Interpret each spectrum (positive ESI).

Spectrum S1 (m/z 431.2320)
strong (>30%): 70.0651 [C4H8N+] 72.0806 [C4H10N+] 153.1021 [C8H13N2O+]
medium (5-30%): 84.0806 [C5H10N+] 86.0963 [C5H12N+] 104.0527 [C4H10NS+] 201.1056 [C9H17N2OS+] 203.1204 [C9H19N2OS+] 203.1385 [C9H19N2O3+] 229.1004 255.0650 260.2863 328.1677 [C15H26N3O3S+ (C4H9NO2 lost)] 431.2326 [precursor]
weak (<5%): 86.9362 99.0439 [C5H7O2+] 143.0924 [C5H11N4O+] 187.8146 231.1158 389.0512
Assignment: Likely formula C19H34N4O5S ([M+H]+, ion C19H35N4O5S+). Confidence 0.94. RT = 242 s

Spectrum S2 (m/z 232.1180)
strong (>30%): 55.0544 [C4H7+ (C6H11NO5 lost)] 83.0854 [C6H11+ (C4H7NO5 lost)] 111.0803 [C7H11O+ (C3H7NO4 lost)] 168.1017 [C9H14NO2+ (CH2O2 + H2O lost)] 175.0964 [C8H15O4+ (C2H3NO lost)] 186.1122 [C9H16NO3+ (CH2O2 lost)] 214.1074 [C10H16NO4+ (H2O lost)]
medium (5-30%): 69.0698 [C5H9+ (C5H9NO5 lost)] 76.0392 [C2H6NO2+ (C8H12O3 lost)] 93.0699 [C7H9+ (C3H9NO5 lost)] 95.0854 [C7H11+ (C3H7NO5 lost)] 123.0804 [C8H11O+ (C2H7NO4 lost)] 129.0907 139.0752 [C8H11O2+ (C2H7NO3 lost)] 140.1071 [C8H14NO+ (C2H4O4 lost)] 157.0857 [C8H13O3+ (C2H5NO2 lost)]
weak (<5%): 55.0180 [C3H3O+ (C7H15NO4 lost)] 67.0544 [C5H7+ (C5H11NO5 lost)] 86.0602 144.0683 148.0610 156.1008 [C8H14NO2+ (C2H4O3 lost)] 214.0865
Assignment: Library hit: Suberyl glycine; C10H17NO5; [M+H]+; O=C(O)CCCCCCC(=O)NCC(=O)O. Isomers are not excluded. RT = 215 s

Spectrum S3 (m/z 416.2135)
strong (>30%): 70.0651 [C4H8N+] 84.0807 [C5H10N+] 129.1022 185.0918 [C8H13N2O3+] 256.1290 [C11H18N3O4+ (C6H12N2O3 lost)]
medium (5-30%): 56.0497 [C3H6N+] 72.0808 [C4H10N+] 86.0601 [C4H8NO+] 86.0963 [C5H12N+] 114.0549 [C5H8NO2+] 115.0866 [C5H11N2O+] 120.0444 [C7H6NO+] 143.0816 [C6H11N2O2+] 161.0914 [C6H13N2O3+] 162.0552 [C9H8NO2+] 186.1236 [C8H16N3O2+] 228.1342 [C10H18N3O3+ (C7H12N2O4 lost)] 239.7731 267.1815 [C13H23N4O2+ (C4H7NO5 lost)] 327.1657 [C14H23N4O5+ (C3H7NO2 lost)]
weak (<5%): 55.0546 63.9776 64.0009 65.9571 143.0910 157.0969 [C7H13N2O2+] 171.8643
Assignment: Likely formula C17H29N5O7 ([M+H]+, ion C17H30N5O7+). Confidence 0.93. RT = 189 s

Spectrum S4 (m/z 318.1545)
strong (>30%): 76.0392 [C2H6NO2+] 119.0854 [C9H11+ (C5H13NO7 lost)] 161.0959 [C11H13O+ (C3H11NO6 lost)] 189.0906 [C12H13O2+ (C2H11NO5 lost)] 282.1334 [C14H20NO5+ (2 H2O lost)] 300.1439 [C14H22NO6+ (H2O lost)]
medium (5-30%): 55.0545 [C4H7+] 67.0543 [C5H7+] 69.0699 [C5H9+] 72.0807 [C4H10N+] 77.0056 79.0542 [C6H7+] 81.0332 [C5H5O+] 85.0284 [C4H5O2+] 86.0964 [C5H12N+] 91.0651 93.0699 [C7H9+] 94.0322 105.0697 [C8H9+] 109.0286 [C6H5O2+] 117.0699 [C9H9+] 125.0594 [C7H9O2+ (C7H15NO5 lost)] 133.1010 [C10H13+ (C4H11NO7 lost)] 137.0960 [C9H13O+ (C5H11NO6 lost)] 142.0499 [C6H8NO3+ (C8H16O4 lost)] 143.0701 [C7H11O3+ (C7H13NO4 lost)] 146.1175 [C7H16NO2+ (C7H8O5 lost)] 147.0803 [C10H11O+ (C4H13NO6 lost)] 159.1136 165.0912 [C10H13O2+ (C4H11NO5 lost)] 179.1065 [C11H15O2+ (C3H9NO5 lost)] 207.1017 [C12H15O3+ (C2H9NO4 lost)] 236.1273 [C13H18NO3+ (CH6O4 lost)] 254.1376 [C13H20NO4+ (CH2O2 + H2O lost)] 264.1227 [C14H18NO4+ (3 H2O lost)] 318.1542 [precursor]
Assignment: The ion is C14H24NO7+. Confidence 0.98. RT = 223 s

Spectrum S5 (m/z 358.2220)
strong (>30%): 85.0283 [C4H5O2+] 358.2217 [precursor]
medium (5-30%): 60.0810 [C3H10N+] 81.0698 [C6H9+] 107.0855 [C8H11+] 109.1011 [C8H13+] 123.1168 [C9H15+] 133.1009 [C10H13+] 151.1118 [C10H15O+] 179.1065 [C11H15O2+ (C7H17NO4 lost)] 253.1426 [C14H21O4+ (C4H11NO2 lost)] 281.1379 [C15H21O5+ (C3H11NO lost)]
weak (<5%): 67.0542 93.0697 95.0854 144.1016 [C7H14NO2+]
Assignment: Lipid: CAR 11:2;O2 (C18H31NO6, [M+H]+). RT = 264 s

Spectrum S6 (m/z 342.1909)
strong (>30%): 85.0283 [C4H5O2+] 114.0913 [C6H12NO+] 135.0802 [C9H11O+] 342.1907 [precursor]
medium (5-30%): 57.0338 [C3H5O+] 60.0809 [C3H10N+] 69.0702 [C5H9+] 79.0543 [C6H7+] 93.0700 [C7H9+] 96.0807 [C6H10N+] 97.0845 107.0492 [C7H7O+] 113.1075 114.1108 115.0943 117.0700 [C9H9+] 139.0755 [C8H11O2+] 145.0654 [C10H9O+ (C7H19NO5 lost)] 153.0915 [C9H13O2+ (C8H15NO4 lost)] 163.0750 [C10H11O2+ (C7H17NO4 lost)] 181.0858 [C10H13O3+ (C7H15NO3 lost)] 209.1649 210.1681 211.1718 228.1777 323.2516 324.2548
weak (<5%): 70.0733 91.0541 [C7H7+] 91.0693 107.0859 [C8H11+] 121.0650 [C8H9O+] 225.0029 227.1953 265.1083 268.9667
Assignment: Level 3: CAR 10:3;O2 | C17H27NO6 | [M+H]+. The places of the oxygens and of any double bond are not determined. RT = 231 s

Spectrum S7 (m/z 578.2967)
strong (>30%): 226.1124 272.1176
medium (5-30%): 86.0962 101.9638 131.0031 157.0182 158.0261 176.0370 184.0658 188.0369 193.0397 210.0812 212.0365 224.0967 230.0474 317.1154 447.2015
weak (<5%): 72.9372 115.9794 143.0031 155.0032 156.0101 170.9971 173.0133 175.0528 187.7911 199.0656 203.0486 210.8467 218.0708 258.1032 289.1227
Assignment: No confident match or formula. RT = 70 s

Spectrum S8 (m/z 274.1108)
strong (>30%): 105.0698 [C8H9+ (C4H11NO4S lost)] 133.0646 [C9H9O+ (C3H11NO3S lost)] 151.0752 [C9H11O2+ (C3H9NO2S lost)] 197.0808 [C10H13O4+ (C2H7NS lost)] 257.0841 [C12H17O4S+ (NH3 lost)]
medium (5-30%): 67.0542 [C5H7+] 79.0542 [C6H7+ (C6H13NO4S lost)] 93.0698 [C7H9+ (C5H11NO4S lost)] 95.0490 [C6H7O+ (C6H13NO3S lost)] 109.0646 [C7H9O+ (C5H11NO3S lost)] 119.0490 [C8H7O+ (C4H13NO3S lost)] 135.0806 [C9H11O+ (C3H9NO3S lost)] 137.0598 [C8H9O2+ (C4H11NO2S lost)] 161.0598 [C10H9O2+ (C2H11NO2S lost)] 179.0701 [C10H11O3+ (C2H9NOS lost)] 274.1106 [precursor]
weak (<5%): 81.0697 [C6H9+ (C6H11NO4S lost)] 86.0965 107.0853 [C8H11+ (C4H9NO4S lost)]
Assignment: Tentative composition C12H20NO4S+. Confidence 0.80. RT = 214 s

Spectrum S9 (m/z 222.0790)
strong (>30%): 85.0283 [C4H5O2+ (C4H11NO2S lost)] 145.0494 [C6H9O4+ (C2H7NS lost)]
medium (5-30%): 99.0440 [C5H7O2+ (C3H9NO2S lost)] 127.0388 [C6H7O3+ (C2H9NOS lost)] 205.0527 [C8H13O4S+ (NH3 lost)]
weak (<5%): 57.0337 [C3H5O+ (C5H11NO3S lost)] 58.0653 119.0491 [C8H7O+ (H9NO3S lost)] 135.0442 222.0789 [precursor]
Assignment: The ion is C8H16NO4S+. Confidence 0.97. RT = 65 s

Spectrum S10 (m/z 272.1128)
strong (>30%): 137.0596 [C8H9O2+ (C4H9NO4 lost)] 155.0702 [C8H11O3+ (C4H7NO3 lost)] 215.0911 [C10H15O5+ (C2H3NO lost)] 226.1069 [C11H16NO4+ (CH2O2 lost)] 254.1025 [C12H16NO5+ (H2O lost)]
medium (5-30%): 55.0181 [C3H3O+] 70.0651 [C4H8N+] 76.0392 [C2H6NO2+ (C10H12O4 lost)] 79.0542 [C6H7+ (C6H11NO6 lost)] 81.0698 [C6H9+ (C6H9NO6 lost)] 83.0491 [C5H7O+ (C7H11NO5 lost)] 87.0441 [C4H7O2+ (C8H11NO4 lost)] 109.0646 [C7H9O+ (C5H9NO5 lost)] 111.0439 [C6H7O2+ (C6H11NO4 lost)] 127.0751 [C7H11O2+ (C5H7NO4 lost)] 151.0756 [C9H11O2+ (C3H7NO4 lost)] 179.0696 [C10H11O3+ (C2H7NO3 lost)] 208.0959 [C11H14NO3+ (CH2O2 + H2O lost)] 212.1047 227.1754 244.1170 [C11H18NO5+ (CO lost)] 272.1125 [precursor]
weak (<5%): 72.0807 [C4H10N+] 93.0704 [C7H9+ (C5H9NO6 lost)] 95.0492 [C6H7O+ (C6H11NO5 lost)] 95.0854 [C7H11+ (C5H7NO6 lost)] 105.0694 [C8H9+ (C4H9NO6 lost)] 114.0914 [C6H12NO+ (C6H6O5 lost)] 123.0804 [C8H11O+ (C4H7NO5 lost)] 147.0098 200.1288
Assignment: The ion is C12H18NO6+. Confidence 0.99. RT = 182 s.
Possible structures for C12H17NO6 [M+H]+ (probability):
O=C(O)CNC(=O)CC1CCC2(CCCC(=O)O2)O1 (in silico) (11%)
something else (89%)

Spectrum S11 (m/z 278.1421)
strong (>30%): 119.0854 [C9H11+ (C3H13NO4S lost)] 137.0960 [C9H13O+ (C3H11NO3S lost)] 261.1151 [C12H21O4S+ (NH3 lost)]
medium (5-30%): 61.0108 [C2H5S+] 67.0542 [C5H7+] 91.0678 93.0698 [C7H9+ (C5H15NO4S lost)] 95.0854 [C7H11+ (C5H13NO4S lost)] 109.1013 [C8H13+ (C4H11NO4S lost)] 147.0802 [C10H11O+ (C2H13NO3S lost)] 155.1066 [C9H15O2+ (C3H9NO2S lost)] 165.0911 [C10H13O2+ (C2H11NO2S lost)] 183.1013 [C10H15O3+ (C2H9NOS lost)] 201.1115 [C10H17O4+ (C2H7NS lost)] 215.0729 [C10H15O3S+ (C2H9NO lost)] 278.1418 [precursor]
weak (<5%): 101.0234 105.0697
Assignment: The ion is C12H24NO4S+. Confidence 0.99. RT = 233 s

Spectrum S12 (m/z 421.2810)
strong (>30%): 84.0807 [C5H10N+] 129.1022
medium (5-30%): 70.0652 [C4H8N+] 86.0965 [C5H12N+] 120.0809 276.1718 293.1869 [C16H25N2O3+ (C6H12N2O lost)] 421.2806 [precursor]
weak (<5%): 101.1072 146.1180 [C7H16NO2+] 186.1283
Assignment: Likely formula C22H36N4O4 ([M+H]+, ion C22H37N4O4+). Class: Polypeptides. Confidence 0.98. RT = 246 s.
Possible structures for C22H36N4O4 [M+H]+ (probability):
COC(=O)C(Cc1ccccc1)NC(=O)C(CC(C)C)NC(=O)C(N)CCCCN (in silico) (7%)
COC(=O)C(CC(C)C)NC(=O)C(Cc1ccccc1)NC(=O)C(N)CCCCN (in silico) (3%)
something else (90%)

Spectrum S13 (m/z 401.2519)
strong (>30%): 70.0651 [C4H8N+] 86.0963 [C5H12N+] 127.0865 [C6H11N2O+] 401.2503 [precursor]
medium (5-30%): 60.0558 84.0808 [C5H10N+] 115.0867 [C5H11N2O+] 116.0708 [C5H10NO2+] 155.0813 [C7H11N2O2+] 156.1132 [C7H14N3O+] 158.0924 [C6H12N3O2+] 175.1186 [C6H15N4O2+] 247.1120 271.1768 [C12H23N4O3+ (C5H10N2O2 lost)]
weak (<5%): 72.0807 [C4H10N+] 86.0599 [C4H8NO+] 91.0618 110.0713 112.0870 252.1336
Assignment: Tentative composition C17H33N6O5+. Confidence 0.57. RT = 199 s

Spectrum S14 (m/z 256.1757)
strong (>30%): 89.0596 [C4H9O2+ (C6H17NO4 lost)] 133.0858 [C6H13O3+ (C4H13NO3 lost)] 239.1485 [C10H23O6+ (NH3 lost)]
medium (5-30%): 177.1121 [C8H17O4+ (C2H9NO2 lost)]
weak (<5%): 151.0963 195.1222
Assignment: C10H22O6, seen as [M+NH4]+; assigned to pentaethylene glycol, OCCOCCOCCOCCOCCO. Class: Organooxygen compounds. Confidence 0.91. RT = 199 s.
Possible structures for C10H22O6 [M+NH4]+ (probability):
pentaethylene glycol, OCCOCCOCCOCCOCCO (91%)
something else (9%)

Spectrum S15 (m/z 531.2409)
strong (>30%): 70.0651 [C4H8N+]
medium (5-30%): 60.0445 [C2H6NO+] 72.0808 [C4H10N+] 117.0661 [C4H9N2O2+] 127.0866 [C6H11N2O+] 145.0599 [C5H9N2O3+] 155.0816 [C7H11N2O2+] 169.1337 [C9H17N2O+] 330.1646 345.1157 [C11H17N6O7+ (C10H18O3 lost)] 370.2067 398.2031 472.0496 531.2409 [precursor]
weak (<5%): 74.9669 89.9298
Assignment: Likely formula C21H34N6O10 ([M+H]+, ion C21H35N6O10+). Confidence 0.98. RT = 138 s

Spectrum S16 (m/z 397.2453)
strong (>30%): 70.0651 [C4H8N+] 397.2438 [precursor]
medium (5-30%): 86.0964 [C5H12N+] 98.0601 [C5H8NO+] 120.0809 126.0550 [C6H8NO2+] 136.0754 [C8H10NO+] 183.1495 [C10H19N2O+] 203.1392 [C9H19N2O3+ (C10H14N2O2 lost)] 211.1446 [C11H19N2O2+ (C8H14N2O3 lost)] 300.1912 [C14H26N3O4+ (C5H7NO lost)]
weak (<5%): 121.0840 195.1143
Assignment: Likely formula C19H32N4O5 ([M+H]+, ion C19H33N4O5+). Class: Polypeptides. Confidence 0.93. RT = 227 s.
Possible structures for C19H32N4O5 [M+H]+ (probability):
CC(C)CC(NC(=O)C1CCCN1C(=O)C1CCCN1)C(=O)NC(C)C(=O)O (in silico) (17%)
CCC(C)C(NC(=O)C1CCCN1C(=O)C1CCCN1)C(=O)NC(C)C(=O)O (in silico) (4%)
something else (79%)

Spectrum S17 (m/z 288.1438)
strong (>30%): 85.0283 [C4H5O2+] 288.1437 [precursor]
medium (5-30%): 60.0810 [C3H10N+] 81.0333 [C5H5O+] 99.0438 [C5H7O2+ (C8H15NO4 lost)] 109.0283 [C6H5O2+ (C7H17NO4 lost)] 127.0389 [C6H7O3+ (C7H15NO3 lost)] 229.0706 [C10H13O6+ (C3H9N lost)]
weak (<5%): 57.0336 70.0651 [C4H8N+]
Assignment: The ion is C13H22NO6+. Confidence 1.00. RT = 70 s

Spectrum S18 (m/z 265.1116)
strong (>30%): 122.0712 [C6H8N3+ (C6H9NOS lost)]
medium (5-30%): 81.0446 [C4H5N2+ (C8H12N2OS lost)] 144.0478 [C6H10NOS+ (C6H7N3 lost)]
Assignment: The ion is C12H17N4OS+. Class: Diazines. Confidence 1.00. RT = 73 s

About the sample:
Organism: Mus musculus
MS platform: Q Exactive
Material: liver
Extract: 70% methanol
Genotype: Baat knockout
Title: BAAT knockout mouse metabolome
Accession: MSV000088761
